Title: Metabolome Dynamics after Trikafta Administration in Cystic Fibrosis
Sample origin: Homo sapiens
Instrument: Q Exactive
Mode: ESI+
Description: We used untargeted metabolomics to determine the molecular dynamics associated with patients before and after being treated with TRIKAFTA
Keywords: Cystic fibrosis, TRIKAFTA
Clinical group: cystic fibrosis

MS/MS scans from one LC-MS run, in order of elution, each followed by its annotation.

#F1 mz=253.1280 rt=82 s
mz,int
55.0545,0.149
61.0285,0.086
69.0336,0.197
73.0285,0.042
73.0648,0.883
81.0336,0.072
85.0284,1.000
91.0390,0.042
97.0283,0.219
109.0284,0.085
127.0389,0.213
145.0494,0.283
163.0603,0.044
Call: Likely formula C10H20O7 ([M+H]+, ion C10H21O7+).
Peaks:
55.0545 C4H7+ (loss of C6H14O7)
61.0285 C2H5O2+ (loss of C8H16O5)
69.0336 C4H5O+ (loss of C6H16O6)
73.0285 C3H5O2+ (loss of C7H16O5)
73.0648 C4H9O+ (loss of C6H12O6)
81.0336 C5H5O+ (loss of C5H16O6)
85.0284 C4H5O2+ (loss of C6H16O5)
91.0390 C3H7O3+ (loss of C7H14O4)
97.0283 C5H5O2+ (loss of C5H16O5)
109.0284 C6H5O2+ (loss of C4H16O5)
127.0389 C6H7O3+ (loss of C4H14O4)
163.0603 C6H11O5+ (loss of C4H10O2)

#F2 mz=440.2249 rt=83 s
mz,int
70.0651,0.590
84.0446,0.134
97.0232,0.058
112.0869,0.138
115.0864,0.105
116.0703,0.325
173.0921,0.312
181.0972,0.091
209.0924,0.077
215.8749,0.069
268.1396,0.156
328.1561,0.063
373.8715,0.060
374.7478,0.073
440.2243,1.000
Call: Likely formula C18H29N7O6 ([M+H]+, ion C18H30N7O6+). Likely class: Polypeptides.
Structure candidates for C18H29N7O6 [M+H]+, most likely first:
N=C(N)NCCCC(NC(=O)C1CCC(=O)N1)C(=O)NCC(=O)N1CCCC1C(=O)O (in silico): 21%
something else: 79%
Peaks:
70.0651 C4H8N+
84.0446 C4H6NO+
112.0869 C5H10N3+
115.0864 C5H11N2O+
116.0703 C5H10NO2+
173.0921 C7H13N2O3+
181.0972 C9H13N2O2+
209.0924 C10H13N2O3+
268.1396 C11H18N5O3+ (loss of C7H12N2O3)
440.2243 C18H30N7O6+ (precursor)

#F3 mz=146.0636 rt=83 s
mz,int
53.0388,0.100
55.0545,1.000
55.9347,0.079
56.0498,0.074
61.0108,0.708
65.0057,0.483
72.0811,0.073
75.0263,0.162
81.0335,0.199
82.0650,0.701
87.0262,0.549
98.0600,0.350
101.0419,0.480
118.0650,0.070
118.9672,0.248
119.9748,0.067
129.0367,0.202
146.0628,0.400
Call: Ion formula C6H12NOS+; adduct and structure open. Likely class: Sulfoxides.
Peaks:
53.0388 C4H5+ (loss of C2H7NOS)
55.0545 C4H7+ (loss of C2H5NOS)
56.0498 C3H6N+ (loss of C3H6OS)
61.0108 C2H5S+ (loss of C4H7NO)
65.0057 CH5OS+ (loss of C5H7N)
72.0811 C4H10N+ (loss of C2H2OS)
75.0263 C3H7S+ (loss of C3H5NO)
81.0335 C5H5O+ (loss of CH7NS)
82.0650 C5H8N+ (loss of CH4OS)
87.0262 C4H7S+ (loss of C2H5NO)
98.0600 C5H8NO+ (loss of CH4S)
101.0419 C5H9S+ (loss of CH3NO)
129.0367 C6H9OS+ (loss of NH3)
146.0628 C6H12NOS+ (precursor)

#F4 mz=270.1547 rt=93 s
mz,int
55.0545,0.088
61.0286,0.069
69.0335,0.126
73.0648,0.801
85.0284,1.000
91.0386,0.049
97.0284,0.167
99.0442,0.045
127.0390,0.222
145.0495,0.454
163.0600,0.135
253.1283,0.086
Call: Likely formula C10H20O7 ([M+NH4]+, ion C10H24NO7+).
Structure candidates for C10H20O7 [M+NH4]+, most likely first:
2,3-Butanediol glucoside, CC(O)C(C)OC1OC(CO)C(O)C(O)C1O: 8%
2-(3-hydroxybutoxy)-6-(hydroxymethyl)oxane-3,4,5-triol, CC(O)CCOC1OC(CO)C(O)C(O)C1O: 5%
something else: 87%
Peaks:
55.0545 C4H7+
61.0286 C2H5O2+
69.0335 C4H5O+
73.0648 C4H9O+ (loss of C6H15NO6)
85.0284 C4H5O2+ (loss of C6H19NO5)
91.0386 C3H7O3+ (loss of C7H17NO4)
97.0284 C5H5O2+ (loss of C5H19NO5)
99.0442 C5H7O2+ (loss of C5H17NO5)
127.0390 C6H7O3+ (loss of C4H17NO4)
145.0495 C6H9O4+ (loss of C4H15NO3)
253.1283 C10H21O7+ (loss of NH3)

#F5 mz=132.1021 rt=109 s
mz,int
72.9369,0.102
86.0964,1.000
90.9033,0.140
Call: Likely formula C6H13NO2 ([M+H]+, ion C6H14NO2+). Likely class: Carboxylic acids and derivatives.
Structure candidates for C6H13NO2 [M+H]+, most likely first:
Isoleucine, CCC(C)C(N)C(=O)O: 27%
Leucine, CC(C)CC(N)C(=O)O: 6%
something else: 67%
Peaks:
86.0964 C5H12N+ (loss of CH2O2)

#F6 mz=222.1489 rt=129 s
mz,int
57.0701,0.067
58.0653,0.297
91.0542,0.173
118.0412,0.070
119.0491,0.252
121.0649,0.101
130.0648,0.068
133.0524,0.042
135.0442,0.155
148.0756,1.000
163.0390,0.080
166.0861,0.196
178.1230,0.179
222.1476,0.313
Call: Ion formula C13H20NO2+; adduct and structure open.
Peaks:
57.0701 C4H9+ (loss of C9H11NO2)
58.0653 C3H8N+ (loss of C10H12O2)
91.0542 C7H7+ (loss of C6H13NO2)
119.0491 C8H7O+ (loss of C5H13NO)
121.0649 C8H9O+ (loss of C5H11NO)
135.0442 C8H7O2+ (loss of C5H13N)
148.0756 C9H10NO+ (loss of C4H10O)
166.0861 C9H12NO2+ (loss of C4H8)
178.1230 C11H16NO+ (loss of C2H4O)
222.1476 C13H20NO2+ (precursor)

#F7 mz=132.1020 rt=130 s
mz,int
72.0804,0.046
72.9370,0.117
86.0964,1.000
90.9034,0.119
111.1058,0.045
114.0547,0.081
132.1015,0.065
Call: Likely formula C6H13NO2 ([M+H]+, ion C6H14NO2+). Likely class: Carboxylic acids and derivatives.
Structure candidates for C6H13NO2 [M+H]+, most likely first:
Isoleucine, CCC(C)C(N)C(=O)O: 18%
Leucine, CC(C)CC(N)C(=O)O: 5%
something else: 77%
Peaks:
72.0804 C4H10N+ (loss of C2H4O2)
86.0964 C5H12N+ (loss of CH2O2)
132.1015 C6H14NO2+ (precursor)

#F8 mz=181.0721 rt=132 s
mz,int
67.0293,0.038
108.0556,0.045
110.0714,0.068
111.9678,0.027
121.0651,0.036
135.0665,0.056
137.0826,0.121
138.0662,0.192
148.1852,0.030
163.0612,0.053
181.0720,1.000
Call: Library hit: Theobromine; C7H8N4O2; [M+H]+; Cn1cnc2c1c(O)nc(=O)n2C.
Peaks:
67.0293 C3H3N2+ (loss of C4H6N2O2)
108.0556 C5H6N3+ (loss of C2H3NO2)
110.0714 C5H8N3+ (loss of C2HNO2)
135.0665 C6H7N4+ (loss of CH2O2)
137.0826 C6H9N4+ (loss of CO2)
138.0662 C6H8N3O+ (loss of HNCO)
163.0612 C7H7N4O+ (loss of H2O)
181.0720 C7H9N4O2+ (precursor)

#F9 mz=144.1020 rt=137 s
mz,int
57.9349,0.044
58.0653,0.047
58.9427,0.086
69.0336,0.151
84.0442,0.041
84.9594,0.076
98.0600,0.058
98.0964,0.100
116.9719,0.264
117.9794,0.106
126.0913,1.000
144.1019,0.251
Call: Ion formula C7H14NO2+; adduct and structure open.
Peaks:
58.0653 C3H8N+ (loss of C4H6O2)
69.0336 C4H5O+ (loss of C3H9NO)
84.0442 C4H6NO+ (loss of C3H8O)
98.0600 C5H8NO+ (loss of C2H6O)
98.0964 C6H12N+ (loss of CH2O2)
126.0913 C7H12NO+ (loss of H2O)
144.1019 C7H14NO2+ (precursor)

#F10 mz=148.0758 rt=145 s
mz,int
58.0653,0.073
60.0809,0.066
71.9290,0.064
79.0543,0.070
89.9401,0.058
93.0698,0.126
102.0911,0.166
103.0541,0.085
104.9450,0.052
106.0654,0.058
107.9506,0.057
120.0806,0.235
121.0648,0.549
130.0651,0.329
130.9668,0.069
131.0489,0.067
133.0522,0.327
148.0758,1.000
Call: Ion formula C9H10NO+; adduct and structure open. Possibly formed in the source.
Peaks:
79.0543 C6H7+ (loss of C3H3NO)
93.0698 C7H9+ (loss of C2HNO)
103.0541 C8H7+ (loss of CH3NO)
106.0654 C7H8N+ (loss of C2H2O)
120.0806 C8H10N+ (loss of CO)
121.0648 C8H9O+ (loss of HCN)
130.0651 C9H8N+ (loss of H2O)
131.0489 C9H7O+ (loss of NH3)
133.0522 C8H7NO+•
148.0758 C9H10NO+ (precursor)

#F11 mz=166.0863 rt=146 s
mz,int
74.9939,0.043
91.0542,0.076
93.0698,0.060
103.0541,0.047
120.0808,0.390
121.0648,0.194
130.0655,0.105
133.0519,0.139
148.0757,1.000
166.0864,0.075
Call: Ion formula C9H12NO2+; adduct and structure open. Possibly formed in the source.
Peaks:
91.0542 C7H7+ (loss of C2H5NO2)
93.0698 C7H9+ (loss of C2H3NO2)
103.0541 C8H7+ (loss of CH5NO2)
120.0808 C8H10N+ (loss of CH2O2)
121.0648 C8H9O+ (loss of CH3NO)
130.0655 C9H8N+ (loss of 2 H2O)
133.0519 C8H7NO+•
148.0757 C9H10NO+ (loss of H2O)
166.0864 C9H12NO2+ (precursor)

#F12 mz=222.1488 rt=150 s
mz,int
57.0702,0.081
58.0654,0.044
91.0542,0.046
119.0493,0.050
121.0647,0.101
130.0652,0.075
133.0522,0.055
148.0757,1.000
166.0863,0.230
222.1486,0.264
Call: Ion formula C13H20NO2+; adduct and structure open. Likely class: Benzene and substituted derivatives.
Peaks:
57.0702 C4H9+ (loss of C9H11NO2)
58.0654 C3H8N+ (loss of C10H12O2)
91.0542 C7H7+ (loss of C6H13NO2)
119.0493 C8H7O+ (loss of C5H13NO)
121.0647 C8H9O+ (loss of C5H11NO)
148.0757 C9H10NO+ (loss of C4H10O)
166.0863 C9H12NO2+ (loss of C4H8)
222.1486 C13H20NO2+ (precursor)

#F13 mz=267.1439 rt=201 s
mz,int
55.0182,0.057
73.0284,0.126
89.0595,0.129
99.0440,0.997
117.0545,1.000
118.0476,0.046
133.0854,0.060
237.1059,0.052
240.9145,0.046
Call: Likely formula C11H22O7 ([M+H]+, ion C11H23O7+). Likely class: Carboxylic acids and derivatives.
Structure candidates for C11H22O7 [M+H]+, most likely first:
O=C(CCO)OCCOCCOCCOCCO (in silico): 15%
O=C(O)CCOCCOCCOCCOCCO (in silico): 5%
something else: 80%
Peaks:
55.0182 C3H3O+
73.0284 C3H5O2+ (loss of C8H18O5)
89.0595 C4H9O2+ (loss of C7H14O5)
99.0440 C5H7O2+ (loss of C6H16O5)
117.0545 C5H9O3+ (loss of C6H14O4)
133.0854 C6H13O3+ (loss of C5H10O4)

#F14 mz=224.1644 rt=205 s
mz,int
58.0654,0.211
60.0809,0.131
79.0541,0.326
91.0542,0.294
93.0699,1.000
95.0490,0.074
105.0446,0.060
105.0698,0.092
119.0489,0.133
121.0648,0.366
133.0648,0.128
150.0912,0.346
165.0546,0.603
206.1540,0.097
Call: Ion formula C13H22NO2+; adduct and structure open.
Peaks:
58.0654 C3H8N+ (loss of C10H14O2)
60.0809 C3H10N+ (loss of C10H12O2)
79.0541 C6H7+ (loss of C7H15NO2)
91.0542 C7H7+ (loss of C6H15NO2)
93.0699 C7H9+ (loss of C6H13NO2)
95.0490 C6H7O+ (loss of C7H15NO)
105.0698 C8H9+ (loss of C5H13NO2)
119.0489 C8H7O+ (loss of C5H15NO)
121.0648 C8H9O+ (loss of C5H13NO)
150.0912 C9H12NO+ (loss of C4H10O)
206.1540 C13H20NO+ (loss of H2O)

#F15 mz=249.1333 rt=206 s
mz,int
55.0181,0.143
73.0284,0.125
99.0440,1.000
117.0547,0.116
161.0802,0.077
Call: Ion formula C11H21O6+; adduct and structure open.
Peaks:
55.0181 C3H3O+ (loss of C8H18O5)
73.0284 C3H5O2+ (loss of C8H16O4)
99.0440 C5H7O2+ (loss of C6H14O4)
117.0547 C5H9O3+ (loss of C6H12O3)
161.0802 C7H13O4+ (loss of C4H8O2)

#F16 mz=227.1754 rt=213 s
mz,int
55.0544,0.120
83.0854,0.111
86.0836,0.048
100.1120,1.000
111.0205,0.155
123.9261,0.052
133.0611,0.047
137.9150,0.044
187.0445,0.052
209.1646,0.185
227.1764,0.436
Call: Ion formula C12H23N2O2+; adduct and structure open.
Peaks:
55.0544 C4H7+ (loss of C8H16N2O2)
83.0854 C6H11+ (loss of C6H12N2O2)
100.1120 C6H14N+ (loss of C6H9NO2)
209.1646 C12H21N2O+ (loss of H2O)
227.1764 C12H23N2O2+ (precursor)

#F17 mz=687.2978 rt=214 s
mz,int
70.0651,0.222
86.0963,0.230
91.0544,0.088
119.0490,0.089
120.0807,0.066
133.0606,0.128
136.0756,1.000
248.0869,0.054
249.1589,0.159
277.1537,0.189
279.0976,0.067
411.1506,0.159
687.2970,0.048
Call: Likely formula C32H42N6O11 ([M+H]+, ion C32H43N6O11+).
Structure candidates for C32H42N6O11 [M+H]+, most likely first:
CC(C)CC(NC(=O)C(N)Cc1ccc(O)cc1)C(=O)NC(Cc1ccc(O)cc1)C(=O)NC(CC(=O)O)C(=O)NC(CC(N)=O)C(=O)O: 30%
CCC(C)C(NC(=O)C(N)Cc1ccc(O)cc1)C(=O)NC(Cc1ccc(O)cc1)C(=O)NC(CC(=O)O)C(=O)NC(CC(N)=O)C(=O)O (in silico): 5%
something else: 65%
Peaks:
70.0651 C4H8N+
86.0963 C5H12N+
91.0544 C7H7+
119.0490 C8H7O+
120.0807 C8H10N+
133.0606 C4H9N2O3+
136.0756 C8H10NO+
248.0869 C8H14N3O6+
249.1589 C14H21N2O2+
277.1537 C15H21N2O3+
411.1506 C17H23N4O8+
687.2970 C32H43N6O11+ (precursor)

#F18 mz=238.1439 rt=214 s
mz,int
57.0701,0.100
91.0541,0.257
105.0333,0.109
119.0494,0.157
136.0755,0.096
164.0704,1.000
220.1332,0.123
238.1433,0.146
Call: Likely formula C13H19NO3 ([M+H]+, ion C13H20NO3+).
Structure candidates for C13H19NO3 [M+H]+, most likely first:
CC(C)(C)NCC(O)c1ccc(O)c(C=O)c1: 49%
CC(C)(C)NC(O)Cc1ccc(O)c(C=O)c1: 7%
something else: 44%
Peaks:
57.0701 C4H9+ (loss of C9H11NO3)
91.0541 C7H7+ (loss of C6H13NO3)
105.0333 C7H5O+ (loss of C6H15NO2)
119.0494 C8H7O+ (loss of C5H13NO2)
136.0755 C8H10NO+ (loss of C5H10O2)
164.0704 C9H10NO2+ (loss of C4H10O)
220.1332 C13H18NO2+ (loss of H2O)
238.1433 C13H20NO3+ (precursor)

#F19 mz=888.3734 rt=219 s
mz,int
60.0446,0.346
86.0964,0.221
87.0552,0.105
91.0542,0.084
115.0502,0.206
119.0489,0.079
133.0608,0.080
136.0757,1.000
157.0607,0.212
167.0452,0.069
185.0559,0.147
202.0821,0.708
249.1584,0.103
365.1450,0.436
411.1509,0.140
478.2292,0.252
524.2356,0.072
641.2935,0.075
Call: Likely formula C39H53N9O15 ([M+H]+, ion C39H54N9O15+). Likely class: Peptidomimetics.
Peaks:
60.0446 C2H6NO+
86.0964 C5H12N+
87.0552 C3H7N2O+
91.0542 C7H7+
115.0502 C4H7N2O2+
119.0489 C8H7O+
133.0608 C4H9N2O3+
136.0757 C8H10NO+
157.0607 C6H9N2O3+
167.0452 C7H7N2O3+
185.0559 C7H9N2O4+
202.0821 C7H12N3O4+
249.1584 C12H19N5O+•

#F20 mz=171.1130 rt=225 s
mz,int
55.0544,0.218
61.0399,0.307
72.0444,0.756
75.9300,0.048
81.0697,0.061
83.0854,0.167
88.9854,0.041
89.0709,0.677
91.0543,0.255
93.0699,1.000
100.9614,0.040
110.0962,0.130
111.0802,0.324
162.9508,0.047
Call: Likely formula C8H14N2O2 ([M+H]+, ion C8H15N2O2+).
Peaks:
55.0544 C4H7+ (loss of C4H8N2O2)
72.0444 C3H6NO+ (loss of C5H9NO)
81.0697 C6H9+ (loss of C2H6N2O2)
83.0854 C6H11+ (loss of C2H4N2O2)
89.0709 C3H9N2O+ (loss of C5H6O)
91.0543 C7H7+ (loss of CH8N2O2)
93.0699 C7H9+ (loss of CH6N2O2)
110.0962 C7H12N+ (loss of CH3NO2)
111.0802 C7H11O+ (loss of CH4N2O)

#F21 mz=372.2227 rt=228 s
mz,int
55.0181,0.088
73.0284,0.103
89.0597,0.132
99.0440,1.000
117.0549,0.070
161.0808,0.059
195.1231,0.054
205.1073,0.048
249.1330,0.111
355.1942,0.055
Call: Likely formula C15H30O9 ([M+NH4]+, ion C15H34NO9+). Likely class: Carboxylic acids and derivatives.
Structure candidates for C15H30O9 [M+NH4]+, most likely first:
O=C(O)CCOCCOCCOCCOCCOCCOCCO: 21%
O=C(CCOCCOCCO)OCCOCCOCCOCCO (in silico): 5%
O=C(CCOCCOCCOCCO)OCCOCCOCCO (in silico): 3%
O=C(CCOCCOCCOCCOCCO)OCCOCCO (in silico): 3%
something else: 68%
Peaks:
55.0181 C3H3O+
73.0284 C3H5O2+
89.0597 C4H9O2+
99.0440 C5H7O2+
117.0549 C5H9O3+
161.0808 C7H13O4+
195.1231 C8H19O5+ (loss of C7H15NO4)

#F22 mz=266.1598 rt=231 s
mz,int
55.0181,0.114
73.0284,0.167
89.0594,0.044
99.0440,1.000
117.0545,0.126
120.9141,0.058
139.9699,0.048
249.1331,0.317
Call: Ion formula C11H24NO6+; adduct and structure open.
Peaks:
55.0181 C3H3O+
73.0284 C3H5O2+ (loss of C8H19NO4)
89.0594 C4H9O2+ (loss of C7H15NO4)
99.0440 C5H7O2+ (loss of C6H17NO4)
117.0545 C5H9O3+ (loss of C6H15NO3)
249.1331 C11H21O6+ (loss of NH3)

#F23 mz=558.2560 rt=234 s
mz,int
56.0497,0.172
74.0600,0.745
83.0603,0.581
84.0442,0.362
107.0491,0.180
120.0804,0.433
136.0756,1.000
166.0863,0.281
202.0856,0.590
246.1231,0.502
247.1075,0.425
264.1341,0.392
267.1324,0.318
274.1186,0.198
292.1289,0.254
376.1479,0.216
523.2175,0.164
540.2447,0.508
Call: Likely formula C27H35N5O8 ([M+H]+, ion C27H36N5O8+).
Structure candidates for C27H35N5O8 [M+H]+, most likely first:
CC(O)C(NC(=O)C(Cc1ccc(O)cc1)NC(=O)C(N)CCC(N)=O)C(=O)NC(Cc1ccccc1)C(=O)O (in silico): 21%
something else: 79%
Peaks:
56.0497 C3H6N+
74.0600 C3H8NO+
83.0603 C4H7N2+
84.0442 C4H6NO+
107.0491 C7H7O+
120.0804 C8H10N+
136.0756 C8H10NO+
166.0863 C9H12NO2+
202.0856 C12H12NO2+
246.1231 C13H16N3O2+
247.1075 C13H15N2O3+
264.1341 C13H18N3O3+
274.1186 C14H16N3O3+
292.1289 C14H18N3O4+
376.1479 C13H22N5O8+ (loss of C14H14)
523.2175 C27H31N4O7+ (loss of H2O + NH3)
540.2447 C27H34N5O7+ (loss of H2O)

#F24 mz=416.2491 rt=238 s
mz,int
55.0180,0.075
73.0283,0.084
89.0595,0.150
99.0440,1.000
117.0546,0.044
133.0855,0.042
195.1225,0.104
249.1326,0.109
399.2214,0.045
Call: Likely formula C17H34O10 ([M+NH4]+, ion C17H38NO10+).
Structure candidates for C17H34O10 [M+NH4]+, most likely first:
O=C(O)CCOCCOCCOCCOCCOCCOCCOCCO: 26%
O=C(CCOCCOCCOCCOCCOCCOCCO)OCCO (in silico): 5%
O=C(CCOCCOCCOCCOCCO)OCCOCCOCCO (in silico): 3%
something else: 66%
Peaks:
55.0180 C3H3O+
73.0283 C3H5O2+
89.0595 C4H9O2+
99.0440 C5H7O2+
117.0546 C5H9O3+
133.0855 C6H13O3+
195.1225 C8H19O5+
399.2214 C17H35O10+ (loss of NH3)

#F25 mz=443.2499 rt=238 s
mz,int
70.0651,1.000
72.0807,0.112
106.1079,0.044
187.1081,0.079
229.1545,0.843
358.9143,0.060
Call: Likely formula C20H34N4O7 ([M+H]+, ion C20H35N4O7+).
Structure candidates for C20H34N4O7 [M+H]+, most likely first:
CC(C)CC(NC(=O)C1CCCN1C(=O)C(NC(=O)C(N)CC(=O)O)C(C)C)C(=O)O (in silico): 7%
CCC(C)C(NC(=O)C1CCCN1C(=O)C(NC(=O)C(N)CC(=O)O)C(C)C)C(=O)O (in silico): 4%
something else: 89%
Peaks:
70.0651 C4H8N+
72.0807 C4H10N+
187.1081 C8H15N2O3+
229.1545 C11H21N2O3+

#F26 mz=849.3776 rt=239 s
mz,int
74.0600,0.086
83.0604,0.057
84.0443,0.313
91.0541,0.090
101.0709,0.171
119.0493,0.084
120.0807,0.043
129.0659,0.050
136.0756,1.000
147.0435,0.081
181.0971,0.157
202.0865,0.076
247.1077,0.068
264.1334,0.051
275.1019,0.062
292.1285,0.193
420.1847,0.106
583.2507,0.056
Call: Likely formula C41H52N8O12 ([M+H]+, ion C41H53N8O12+).
Structure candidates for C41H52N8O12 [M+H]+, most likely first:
CC(O)C(NC(=O)C(Cc1ccc(O)cc1)NC(=O)C(CCC(N)=O)NC(=O)C(CCC(N)=O)NC(=O)C(N)Cc1ccc(O)cc1)C(=O)NC(Cc1ccccc1)C(=O)O (in silico): 17%
something else: 83%
Peaks:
74.0600 C3H8NO+
83.0604 C4H7N2+
84.0443 C4H6NO+
91.0541 C7H7+
101.0709 C4H9N2O+
119.0493 C8H7O+
120.0807 C8H10N+
129.0659 C5H9N2O2+
136.0756 C8H10NO+
147.0435 C9H7O2+
181.0971 C9H13N2O2+
202.0865 C12H12NO2+
247.1077 C13H15N2O3+
264.1334 C13H18N3O3+
275.1019 C14H15N2O4+
292.1285 C14H18N3O4+

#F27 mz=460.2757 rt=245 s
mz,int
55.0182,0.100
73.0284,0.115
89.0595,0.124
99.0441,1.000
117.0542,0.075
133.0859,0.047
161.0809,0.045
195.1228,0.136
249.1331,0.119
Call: Likely formula C19H38O11 ([M+NH4]+, ion C19H42NO11+).
Structure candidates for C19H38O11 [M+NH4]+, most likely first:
O=C(O)CCOCCOCCOCCOCCOCCOCCOCCOCCO: 20%
O=C(CCOCCOCCOCCOCCO)OCCOCCOCCOCCO (in silico): 15%
something else: 65%
Peaks:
55.0182 C3H3O+
73.0284 C3H5O2+
89.0595 C4H9O2+
99.0441 C5H7O2+
117.0542 C5H9O3+
133.0859 C6H13O3+
161.0809 C7H13O4+
195.1228 C8H19O5+
249.1331 C11H21O6+

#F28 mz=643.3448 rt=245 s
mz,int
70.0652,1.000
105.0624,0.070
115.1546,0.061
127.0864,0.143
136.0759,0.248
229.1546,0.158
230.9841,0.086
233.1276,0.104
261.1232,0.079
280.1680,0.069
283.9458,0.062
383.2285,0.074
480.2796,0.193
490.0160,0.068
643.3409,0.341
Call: Likely formula C32H46N6O8 ([M+H]+, ion C32H47N6O8+). Likely class: Polypeptides.
Structure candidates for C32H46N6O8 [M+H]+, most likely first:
CCC(C)C(NC(=O)C1CCCN1C(=O)CNC(=O)C1CCCN1C(=O)C1CCCN1C(=O)C(N)Cc1ccc(O)cc1)C(=O)O (in silico): 9%
CC(C)CC(NC(=O)C1CCCN1C(=O)CNC(=O)C1CCCN1C(=O)C1CCCN1C(=O)C(N)Cc1ccc(O)cc1)C(=O)O (in silico): 7%
something else: 84%
Peaks:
70.0652 C4H8N+
127.0864 C6H11N2O+
136.0759 C8H10NO+
229.1546 C11H21N2O3+
233.1276 C13H17N2O2+
261.1232 C14H17N2O3+
383.2285 C18H31N4O5+
480.2796 C23H38N5O6+ (loss of C9H9NO2)
643.3409 C32H47N6O8+ (precursor)

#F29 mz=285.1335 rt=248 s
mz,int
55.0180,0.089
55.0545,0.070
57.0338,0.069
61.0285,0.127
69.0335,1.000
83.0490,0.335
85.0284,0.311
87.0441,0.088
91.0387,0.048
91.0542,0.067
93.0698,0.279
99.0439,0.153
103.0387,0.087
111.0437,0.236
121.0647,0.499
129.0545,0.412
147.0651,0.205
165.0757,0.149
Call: Likely formula C14H20O6 ([M+H]+, ion C14H21O6+).
Structure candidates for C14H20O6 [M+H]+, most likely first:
Cc1ccc(C2OCC(O)C(C(O)C(O)CO)O2)cc1: 11%
Cc1ccc(C2OC(CO)C(O)C(C(O)CO)O2)cc1: 9%
OCC(O)C1OCc2ccccc2COC1C(O)CO: 6%
something else: 74%
Peaks:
55.0180 C3H3O+
55.0545 C4H7+
57.0338 C3H5O+
61.0285 C2H5O2+
69.0335 C4H5O+
83.0490 C5H7O+
85.0284 C4H5O2+
87.0441 C4H7O2+ (loss of C10H14O4)
91.0387 C3H7O3+ (loss of C11H14O3)
91.0542 C7H7+ (loss of C7H14O6)
93.0698 C7H9+ (loss of C7H12O6)
99.0439 C5H7O2+ (loss of C9H14O4)
103.0387 C4H7O3+ (loss of C10H14O3)
111.0437 C6H7O2+ (loss of C8H14O4)
121.0647 C8H9O+ (loss of C6H12O5)
129.0545 C6H9O3+ (loss of C8H12O3)
147.0651 C6H11O4+ (loss of C8H10O2)
165.0757 C6H13O5+ (loss of C8H8O)
